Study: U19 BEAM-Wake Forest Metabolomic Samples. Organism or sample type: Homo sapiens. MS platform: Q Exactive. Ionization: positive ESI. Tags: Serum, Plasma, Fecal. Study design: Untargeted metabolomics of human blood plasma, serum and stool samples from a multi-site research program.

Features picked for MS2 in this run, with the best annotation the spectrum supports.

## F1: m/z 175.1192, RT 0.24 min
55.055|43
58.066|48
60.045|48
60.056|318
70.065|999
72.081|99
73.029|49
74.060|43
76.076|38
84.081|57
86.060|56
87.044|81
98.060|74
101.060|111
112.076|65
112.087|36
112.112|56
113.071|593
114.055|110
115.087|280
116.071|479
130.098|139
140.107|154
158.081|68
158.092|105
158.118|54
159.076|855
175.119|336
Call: The ion is C6H15N4O2+. Class: Carboxylic acids and derivatives.
Peaks:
  175.119 = C6H15N4O2+ precursor
  158.092 = C6H12N3O2+
  130.098 = C5H12N3O+
  116.071 = C5H10NO2+
  115.087 = C5H11N2O+
  114.055 = C5H8NO2+
  113.071 = C5H9N2O+
  98.060 = C5H8NO+
  87.044 = C4H7O2+
  86.060 = C4H8NO+
  84.081 = C5H10N+
  74.060 = C3H8NO+
  73.029 = C3H5O2+
  72.081 = C4H10N+
  70.065 = C4H8N+
  60.045 = C2H6NO+
  58.066 = C3H8N+
  55.055 = C4H7+

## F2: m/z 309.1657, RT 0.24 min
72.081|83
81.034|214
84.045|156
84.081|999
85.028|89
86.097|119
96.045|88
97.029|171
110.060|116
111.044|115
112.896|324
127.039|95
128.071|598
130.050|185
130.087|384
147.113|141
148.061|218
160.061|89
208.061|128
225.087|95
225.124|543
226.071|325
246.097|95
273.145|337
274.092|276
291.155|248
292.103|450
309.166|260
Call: Likely formula C12H24N2O7 ([M+H]+, ion C12H25N2O7+). Class: Carboxylic acids and derivatives.
Possible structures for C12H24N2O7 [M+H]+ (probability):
  fructosyl-lysine, NC(CCCCNCC(=O)C(O)C(O)C(O)CO)C(=O)O (36%)
  NC(CCCCNCC1(O)OCC(O)C(O)C1O)C(=O)O (8%)
  NCCCCC(NCC(=O)C(O)C(O)C(O)CO)C(=O)O (5%)
  e-Fructoselysine, NC(CCCCNCC1(O)OC(CO)C(O)C1O)C(=O)O (5%)
  NCCCCC(NCC1(O)OC(CO)C(O)C1O)C(=O)O (4%)
  something else (42%)
Peaks:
  309.166 = C12H25N2O7+ precursor
  291.155 = C12H23N2O6+
  273.145 = C12H21N2O5+
  246.097 = C10H16NO6+
  225.124 = C11H17N2O3+
  225.087 = C10H13N2O4+
  160.061 = C6H10NO4+
  148.061 = C5H10NO4+
  147.113 = C6H15N2O2+
  130.087 = C6H12NO2+
  130.050 = C5H8NO3+
  128.071 = C6H10NO2+
  127.039 = C6H7O3+
  111.044 = C6H7O2+
  110.060 = C6H8NO+
  97.029 = C5H5O2+
  96.045 = C5H6NO+
  86.097 = C5H12N+
  85.028 = C4H5O2+
  84.081 = C5H10N+
  84.045 = C4H6NO+
  81.034 = C5H5O+
  72.081 = C4H10N+

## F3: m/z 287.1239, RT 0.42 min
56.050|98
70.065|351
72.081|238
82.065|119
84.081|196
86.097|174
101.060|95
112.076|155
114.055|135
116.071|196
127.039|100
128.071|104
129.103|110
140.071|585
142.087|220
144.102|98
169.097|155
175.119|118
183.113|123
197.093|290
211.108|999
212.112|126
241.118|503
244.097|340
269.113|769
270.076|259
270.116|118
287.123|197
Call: Likely formula C12H18N2O6 ([M+H]+, ion C12H19N2O6+).
Peaks:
  287.123 = C12H19N2O6+ precursor
  269.113 = C12H17N2O5+
  241.118 = C11H17N2O4+
  211.108 = C10H15N2O3+
  197.093 = C9H13N2O3+
  183.113 = C9H15N2O2+
  169.097 = C8H13N2O2+
  144.102 = C7H14NO2+
  142.087 = C7H12NO2+
  140.071 = C7H10NO2+
  129.103 = C6H13N2O+
  128.071 = C6H10NO2+
  127.039 = C6H7O3+
  116.071 = C5H10NO2+
  114.055 = C5H8NO2+
  112.076 = C6H10NO+
  101.060 = C5H9O2+
  86.097 = C5H12N+
  84.081 = C5H10N+
  82.065 = C5H8N+
  72.081 = C4H10N+
  70.065 = C4H8N+
  56.050 = C3H6N+

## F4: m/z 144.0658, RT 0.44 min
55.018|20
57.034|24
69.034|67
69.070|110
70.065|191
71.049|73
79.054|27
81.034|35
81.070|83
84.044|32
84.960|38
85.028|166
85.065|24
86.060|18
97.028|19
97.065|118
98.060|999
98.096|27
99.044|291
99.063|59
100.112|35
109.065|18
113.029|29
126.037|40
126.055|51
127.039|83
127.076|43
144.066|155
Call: The ion is C6H10NO3+.
Peaks:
  144.066 = C6H10NO3+ precursor
  127.039 = C6H7O3+
  126.055 = C6H8NO2+
  99.044 = C5H7O2+
  98.060 = C5H8NO+
  85.028 = C4H5O2+
  71.049 = C4H7O+
  70.065 = C4H8N+
  69.070 = C5H9+
  69.034 = C4H5O+

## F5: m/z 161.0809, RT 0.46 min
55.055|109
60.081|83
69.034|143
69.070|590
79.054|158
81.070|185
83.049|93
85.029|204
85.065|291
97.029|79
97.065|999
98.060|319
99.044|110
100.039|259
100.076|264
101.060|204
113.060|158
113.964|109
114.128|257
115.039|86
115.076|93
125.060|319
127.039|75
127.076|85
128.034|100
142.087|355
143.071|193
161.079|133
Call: Likely formula C7H12O4 ([M+H]+, ion C7H13O4+).
Peaks:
  161.079 = C7H13O4+ precursor
  143.071 = C7H11O3+
  127.039 = C6H7O3+
  125.060 = C7H9O2+
  115.076 = C6H11O2+
  115.039 = C5H7O3+
  113.060 = C6H9O2+
  101.060 = C5H9O2+
  99.044 = C5H7O2+
  97.065 = C6H9O+
  97.029 = C5H5O2+
  85.065 = C5H9O+
  85.029 = C4H5O2+
  83.049 = C5H7O+
  81.070 = C6H9+
  79.054 = C6H7+
  69.070 = C5H9+
  69.034 = C4H5O+
  55.055 = C4H7+

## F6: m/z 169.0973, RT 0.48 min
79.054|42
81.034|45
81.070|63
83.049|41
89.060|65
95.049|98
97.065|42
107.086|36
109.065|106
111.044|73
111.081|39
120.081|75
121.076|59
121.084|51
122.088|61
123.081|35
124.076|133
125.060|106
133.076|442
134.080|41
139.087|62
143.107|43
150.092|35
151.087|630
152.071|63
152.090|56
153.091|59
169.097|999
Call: The ion is C8H13N2O2+.
Peaks:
  169.097 = C8H13N2O2+ precursor
  152.071 = C8H10NO2+
  151.087 = C8H11N2O+
  139.087 = C7H11N2O+
  133.076 = C8H9N2+
  125.060 = C7H9O2+
  124.076 = C7H10NO+
  121.076 = C7H9N2+
  111.081 = C7H11O+
  111.044 = C6H7O2+
  109.065 = C7H9O+
  97.065 = C6H9O+
  95.049 = C6H7O+
  83.049 = C5H7O+
  81.070 = C6H9+
  81.034 = C5H5O+
  79.054 = C6H7+

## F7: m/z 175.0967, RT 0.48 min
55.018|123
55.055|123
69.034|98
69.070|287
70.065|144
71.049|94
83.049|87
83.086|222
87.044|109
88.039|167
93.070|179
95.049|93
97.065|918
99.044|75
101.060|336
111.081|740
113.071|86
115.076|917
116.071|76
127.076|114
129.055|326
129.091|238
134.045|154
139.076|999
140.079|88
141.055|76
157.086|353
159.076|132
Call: Best formula C8H14O4 as [M+H]+; not identified further.
Peaks:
  157.086 = C8H13O3+
  141.055 = C7H9O3+
  139.076 = C8H11O2+
  129.091 = C7H13O2+
  129.055 = C6H9O3+
  127.076 = C7H11O2+
  115.076 = C6H11O2+
  111.081 = C7H11O+
  101.060 = C5H9O2+
  99.044 = C5H7O2+
  97.065 = C6H9O+
  95.049 = C6H7O+
  93.070 = C7H9+
  87.044 = C4H7O2+
  83.086 = C6H11+
  83.049 = C5H7O+
  71.049 = C4H7O+
  69.070 = C5H9+
  69.034 = C4H5O+
  55.055 = C4H7+
  55.018 = C3H3O+

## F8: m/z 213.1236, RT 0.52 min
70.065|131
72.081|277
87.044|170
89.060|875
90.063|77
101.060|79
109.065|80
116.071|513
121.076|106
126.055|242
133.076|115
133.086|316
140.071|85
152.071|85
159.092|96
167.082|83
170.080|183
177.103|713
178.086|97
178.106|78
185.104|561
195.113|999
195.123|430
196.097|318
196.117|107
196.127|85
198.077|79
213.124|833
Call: Likely formula C10H16N2O3 ([M+H]+, ion C10H17N2O3+).
Possible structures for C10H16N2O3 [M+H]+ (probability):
  OCCc1cnc(CCO)c(CCO)n1 (in silico) (16%)
  something else (84%)
Peaks:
  213.124 = C10H17N2O3+ precursor
  196.097 = C10H14NO3+
  195.113 = C10H15N2O2+
  178.086 = C10H12NO2+
  177.103 = C10H13N2O+
  167.082 = C8H11N2O2+
  159.092 = C10H11N2+
  152.071 = C8H10NO2+
  140.071 = C7H10NO2+
  133.086 = C6H13O3+
  133.076 = C8H9N2+
  126.055 = C6H8NO2+
  121.076 = C7H9N2+
  116.071 = C5H10NO2+
  109.065 = C7H9O+
  101.060 = C5H9O2+
  89.060 = C4H9O2+
  87.044 = C4H7O2+
  72.081 = C4H10N+
  70.065 = C4H8N+

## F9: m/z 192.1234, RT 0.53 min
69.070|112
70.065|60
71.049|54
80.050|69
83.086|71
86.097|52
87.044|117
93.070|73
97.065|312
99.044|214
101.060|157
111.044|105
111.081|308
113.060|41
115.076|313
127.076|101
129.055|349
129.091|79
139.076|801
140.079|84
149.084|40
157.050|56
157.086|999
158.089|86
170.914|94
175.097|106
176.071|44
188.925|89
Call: The ion is C8H18NO4+.
Peaks:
  175.097 = C8H15O4+
  157.086 = C8H13O3+
  139.076 = C8H11O2+
  129.091 = C7H13O2+
  129.055 = C6H9O3+
  127.076 = C7H11O2+
  115.076 = C6H11O2+
  113.060 = C6H9O2+
  111.081 = C7H11O+
  111.044 = C6H7O2+
  101.060 = C5H9O2+
  99.044 = C5H7O2+
  97.065 = C6H9O+
  93.070 = C7H9+
  87.044 = C4H7O2+
  83.086 = C6H11+
  71.049 = C4H7O+
  69.070 = C5H9+

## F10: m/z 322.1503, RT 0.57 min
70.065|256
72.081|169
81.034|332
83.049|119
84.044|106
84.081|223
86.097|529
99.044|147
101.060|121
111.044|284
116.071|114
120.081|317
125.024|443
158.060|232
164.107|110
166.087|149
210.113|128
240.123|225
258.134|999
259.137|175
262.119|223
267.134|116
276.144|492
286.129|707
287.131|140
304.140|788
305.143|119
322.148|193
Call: Likely formula C13H23NO8 ([M+H]+, ion C13H24NO8+). Class: Carboxylic acids and derivatives.
Peaks:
  322.148 = C13H24NO8+ precursor
  304.140 = C13H22NO7+
  286.129 = C13H20NO6+
  276.144 = C12H22NO6+
  258.134 = C12H20NO5+
  240.123 = C12H18NO4+
  210.113 = C11H16NO3+
  166.087 = C9H12NO2+
  164.107 = C10H14NO+
  158.060 = C10H8NO+
  125.024 = C6H5O3+
  120.081 = C8H10N+
  116.071 = C5H10NO2+
  111.044 = C6H7O2+
  101.060 = C5H9O2+
  99.044 = C5H7O2+
  86.097 = C5H12N+
  84.081 = C5H10N+
  84.044 = C4H6NO+
  83.049 = C5H7O+
  81.034 = C5H5O+
  72.081 = C4H10N+
  70.065 = C4H8N+

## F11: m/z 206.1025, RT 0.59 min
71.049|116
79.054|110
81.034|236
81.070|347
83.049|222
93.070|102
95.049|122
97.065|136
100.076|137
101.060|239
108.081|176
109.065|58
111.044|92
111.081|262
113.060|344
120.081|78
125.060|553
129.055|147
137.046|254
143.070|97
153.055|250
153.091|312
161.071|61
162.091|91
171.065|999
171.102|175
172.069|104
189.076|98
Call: Likely formula C8H12O5 ([M+NH4]+, ion C8H16NO5+).
Peaks:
  189.076 = C8H13O5+
  171.065 = C8H11O4+
  153.055 = C8H9O3+
  143.070 = C7H11O3+
  129.055 = C6H9O3+
  125.060 = C7H9O2+
  113.060 = C6H9O2+
  111.081 = C7H11O+
  111.044 = C6H7O2+
  109.065 = C7H9O+
  101.060 = C5H9O2+
  97.065 = C6H9O+
  95.049 = C6H7O+
  93.070 = C7H9+
  83.049 = C5H7O+
  81.070 = C6H9+
  81.034 = C5H5O+
  79.054 = C6H7+
  71.049 = C4H7O+

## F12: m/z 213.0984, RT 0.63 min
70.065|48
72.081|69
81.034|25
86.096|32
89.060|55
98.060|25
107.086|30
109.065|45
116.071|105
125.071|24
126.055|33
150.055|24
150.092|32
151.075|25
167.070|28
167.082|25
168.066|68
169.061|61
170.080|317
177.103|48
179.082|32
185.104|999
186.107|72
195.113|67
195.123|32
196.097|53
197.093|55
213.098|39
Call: Likely formula C8H12N4O3 ([M+H]+, ion C8H13N4O3+).
Possible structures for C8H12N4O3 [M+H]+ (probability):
  CN(C=O)c1c(N)n(C)c(=O)n(C)c1=O (48%)
  something else (52%)
Peaks:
  213.098 = C8H13N4O3+ precursor
  185.104 = C7H13N4O2+
  170.080 = C6H10N4O2+•
  169.061 = C7H9N2O3+
  116.071 = C5H10NO2+
  89.060 = C4H9O2+
  72.081 = C4H10N+
  70.065 = C4H8N+

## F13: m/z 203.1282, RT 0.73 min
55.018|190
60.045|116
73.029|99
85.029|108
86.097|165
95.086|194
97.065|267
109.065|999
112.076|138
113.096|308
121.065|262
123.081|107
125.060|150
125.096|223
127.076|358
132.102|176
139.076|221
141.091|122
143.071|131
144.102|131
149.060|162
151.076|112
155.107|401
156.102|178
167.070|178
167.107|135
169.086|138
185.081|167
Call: Level 4: C10H18O4 | [M+H]+.
Peaks:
  169.086 = C9H13O3+
  167.107 = C10H15O2+
  155.107 = C9H15O2+
  151.076 = C9H11O2+
  143.071 = C7H11O3+
  141.091 = C8H13O2+
  139.076 = C8H11O2+
  127.076 = C7H11O2+
  125.096 = C8H13O+
  125.060 = C7H9O2+
  123.081 = C8H11O+
  121.065 = C8H9O+
  113.096 = C7H13O+
  109.065 = C7H9O+
  97.065 = C6H9O+
  95.086 = C7H11+
  85.029 = C4H5O2+
  73.029 = C3H5O2+
  55.018 = C3H3O+

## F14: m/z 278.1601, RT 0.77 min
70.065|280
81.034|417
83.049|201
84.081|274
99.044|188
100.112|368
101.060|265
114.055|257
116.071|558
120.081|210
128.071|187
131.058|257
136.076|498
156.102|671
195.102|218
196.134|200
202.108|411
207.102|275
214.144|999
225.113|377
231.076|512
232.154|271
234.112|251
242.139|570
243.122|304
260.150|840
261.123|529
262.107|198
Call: Likely formula C12H23NO6 ([M+H]+, ion C12H24NO6+).
Peaks:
  260.150 = C12H22NO5+
  243.122 = C12H19O5+
  242.139 = C12H20NO4+
  232.154 = C11H22NO4+
  225.113 = C12H17O4+
  214.144 = C11H20NO3+
  207.102 = C12H15O3+
  202.108 = C9H16NO4+
  196.134 = C11H18NO2+
  195.102 = C11H15O3+
  156.102 = C8H14NO2+
  136.076 = C8H10NO+
  128.071 = C6H10NO2+
  120.081 = C8H10N+
  116.071 = C5H10NO2+
  114.055 = C5H8NO2+
  101.060 = C5H9O2+
  100.112 = C6H14N+
  99.044 = C5H7O2+
  84.081 = C5H10N+
  83.049 = C5H7O+
  81.034 = C5H5O+
  70.065 = C4H8N+

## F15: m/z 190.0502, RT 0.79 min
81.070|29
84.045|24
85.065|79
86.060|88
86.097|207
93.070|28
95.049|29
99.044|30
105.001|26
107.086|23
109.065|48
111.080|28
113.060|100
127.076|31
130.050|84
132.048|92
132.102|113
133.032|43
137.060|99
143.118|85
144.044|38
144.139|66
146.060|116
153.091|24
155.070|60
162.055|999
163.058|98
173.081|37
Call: Likely formula C10H7NO3 ([M+H]+, ion C10H8NO3+).
Possible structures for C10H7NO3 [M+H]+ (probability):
  Kynurenic acid, O=C(O)c1cc(=O)c2ccccc2[nH]1 (30%)
  8-hydroxy-2-quinolinecarboxylic acid, O=C(O)c1ccc2cccc(O)c2n1 (9%)
  something else (61%)
Peaks:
  162.055 = C9H8NO2+
  146.060 = C9H8NO+

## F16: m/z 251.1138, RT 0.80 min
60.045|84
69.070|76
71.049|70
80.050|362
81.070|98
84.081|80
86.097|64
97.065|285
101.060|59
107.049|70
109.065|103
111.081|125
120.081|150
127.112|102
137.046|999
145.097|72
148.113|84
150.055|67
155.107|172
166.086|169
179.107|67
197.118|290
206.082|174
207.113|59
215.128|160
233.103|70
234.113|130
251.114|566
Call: The ion is C11H15N4O3+.
Peaks:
  251.114 = C11H15N4O3+ precursor
  233.103 = C11H13N4O2+
  166.086 = C9H12NO2+
  155.107 = C9H15O2+
  150.055 = C8H8NO2+
  148.113 = C10H14N+
  137.046 = C5H5N4O+
  127.112 = C8H15O+
  120.081 = C8H10N+
  111.081 = C7H11O+
  109.065 = C7H9O+
  107.049 = C7H7O+
  101.060 = C5H9O2+
  97.065 = C6H9O+
  86.097 = C5H12N+
  84.081 = C5H10N+
  81.070 = C6H9+
  80.050 = C5H6N+
  71.049 = C4H7O+
  69.070 = C5H9+
  60.045 = C2H6NO+

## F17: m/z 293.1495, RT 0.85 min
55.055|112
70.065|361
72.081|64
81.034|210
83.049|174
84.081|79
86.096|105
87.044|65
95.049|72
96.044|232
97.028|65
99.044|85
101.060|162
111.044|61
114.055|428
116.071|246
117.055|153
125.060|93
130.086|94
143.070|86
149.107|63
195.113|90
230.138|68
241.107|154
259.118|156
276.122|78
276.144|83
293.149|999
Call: Ion formula probably C15H21N2O4+.
Peaks:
  293.149 = C15H21N2O4+ precursor
  195.113 = C10H15N2O2+
  149.107 = C9H13N2+
  143.070 = C7H11O3+
  130.086 = C6H12NO2+
  125.060 = C7H9O2+
  117.055 = C5H9O3+
  116.071 = C5H10NO2+
  114.055 = C5H8NO2+
  111.044 = C6H7O2+
  101.060 = C5H9O2+
  99.044 = C5H7O2+
  97.028 = C5H5O2+
  96.044 = C5H6NO+
  95.049 = C6H7O+
  87.044 = C4H7O2+
  86.096 = C5H12N+
  84.081 = C5H10N+
  83.049 = C5H7O+
  81.034 = C5H5O+
  72.081 = C4H10N+
  70.065 = C4H8N+
  55.055 = C4H7+

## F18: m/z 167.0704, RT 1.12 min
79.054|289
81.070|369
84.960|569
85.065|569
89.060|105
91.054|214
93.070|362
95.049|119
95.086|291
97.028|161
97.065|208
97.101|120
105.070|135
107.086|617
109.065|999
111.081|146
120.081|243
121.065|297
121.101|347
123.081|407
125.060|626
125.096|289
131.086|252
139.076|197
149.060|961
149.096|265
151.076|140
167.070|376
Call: The ion is best explained as C9H11O3+.
Peaks:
  167.070 = C9H11O3+ precursor
  149.060 = C9H9O2+
  139.076 = C8H11O2+
  125.060 = C7H9O2+
  123.081 = C8H11O+
  121.065 = C8H9O+
  111.081 = C7H11O+
  109.065 = C7H9O+
  105.070 = C8H9+
  97.065 = C6H9O+
  97.028 = C5H5O2+
  95.086 = C7H11+
  95.049 = C6H7O+
  93.070 = C7H9+
  91.054 = C7H7+
  85.065 = C5H9O+
  81.070 = C6H9+
  79.054 = C6H7+

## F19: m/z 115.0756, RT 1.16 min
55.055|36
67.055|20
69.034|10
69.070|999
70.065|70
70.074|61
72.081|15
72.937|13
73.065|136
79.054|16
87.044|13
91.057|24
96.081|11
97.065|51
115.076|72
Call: Likely formula C6H10O2 ([M+H]+, ion C6H11O2+). Class: Lactones.
Possible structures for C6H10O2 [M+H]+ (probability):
  Caprolactone, O=C1CCCCCO1 (31%)
  5-Hexanolide, CC1CCCC(=O)O1 (5%)
  Gamma-Caprolactone, CCC1CCC(=O)O1 (4%)
  something else (60%)
Peaks:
  115.076 = C6H11O2+ precursor
  97.065 = C6H9O+
  73.065 = C4H9O+
  69.070 = C5H9+

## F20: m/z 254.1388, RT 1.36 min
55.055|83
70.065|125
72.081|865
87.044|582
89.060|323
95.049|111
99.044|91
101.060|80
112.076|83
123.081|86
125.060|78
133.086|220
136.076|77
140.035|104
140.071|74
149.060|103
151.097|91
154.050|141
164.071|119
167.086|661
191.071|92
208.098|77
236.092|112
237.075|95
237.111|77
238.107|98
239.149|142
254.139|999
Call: Ion formula probably C13H20NO4+.
Peaks:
  254.139 = C13H20NO4+ precursor
  238.107 = C12H16NO4+
  208.098 = C11H14NO3+
  191.071 = C11H11O3+
  164.071 = C9H10NO2+
  154.050 = C7H8NO3+
  151.097 = C6H15O4+
  149.060 = C9H9O2+
  140.071 = C7H10NO2+
  140.035 = C6H6NO3+
  136.076 = C8H10NO+
  133.086 = C6H13O3+
  125.060 = C7H9O2+
  123.081 = C8H11O+
  112.076 = C6H10NO+
  101.060 = C5H9O2+
  99.044 = C5H7O2+
  95.049 = C6H7O+
  89.060 = C4H9O2+
  87.044 = C4H7O2+
  72.081 = C4H10N+
  70.065 = C4H8N+
  55.055 = C4H7+

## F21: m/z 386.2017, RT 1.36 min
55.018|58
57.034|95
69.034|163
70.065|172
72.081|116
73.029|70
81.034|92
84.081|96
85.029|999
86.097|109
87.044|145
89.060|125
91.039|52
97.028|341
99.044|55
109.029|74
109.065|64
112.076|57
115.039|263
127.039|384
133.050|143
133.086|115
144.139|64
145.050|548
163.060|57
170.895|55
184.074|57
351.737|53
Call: Likely formula C15H28O10 ([M+NH4]+, ion C15H32NO10+).
Peaks:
  163.060 = C6H11O5+
  145.050 = C6H9O4+
  133.086 = C6H13O3+
  133.050 = C5H9O4+
  127.039 = C6H7O3+
  115.039 = C5H7O3+
  109.065 = C7H9O+
  109.029 = C6H5O2+
  99.044 = C5H7O2+
  97.028 = C5H5O2+
  91.039 = C3H7O3+
  89.060 = C4H9O2+
  87.044 = C4H7O2+
  85.029 = C4H5O2+
  81.034 = C5H5O+
  73.029 = C3H5O2+
  69.034 = C4H5O+
  57.034 = C3H5O+
  55.018 = C3H3O+

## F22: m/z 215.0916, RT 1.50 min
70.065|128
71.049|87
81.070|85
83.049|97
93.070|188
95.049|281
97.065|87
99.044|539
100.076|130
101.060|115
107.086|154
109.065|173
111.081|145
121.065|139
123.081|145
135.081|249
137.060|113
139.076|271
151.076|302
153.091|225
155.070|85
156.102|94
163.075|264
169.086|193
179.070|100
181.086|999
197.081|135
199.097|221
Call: Formula C10H14O5 ([M+H]+), rings plus double bonds: 4. No structure assigned.
Peaks:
  197.081 = C10H13O4+
  179.070 = C10H11O3+
  169.086 = C9H13O3+
  155.070 = C8H11O3+
  153.091 = C9H13O2+
  151.076 = C9H11O2+
  139.076 = C8H11O2+
  137.060 = C8H9O2+
  135.081 = C9H11O+
  123.081 = C8H11O+
  121.065 = C8H9O+
  111.081 = C7H11O+
  109.065 = C7H9O+
  107.086 = C8H11+
  101.060 = C5H9O2+
  99.044 = C5H7O2+
  97.065 = C6H9O+
  95.049 = C6H7O+
  93.070 = C7H9+
  83.049 = C5H7O+
  81.070 = C6H9+
  71.049 = C4H7O+
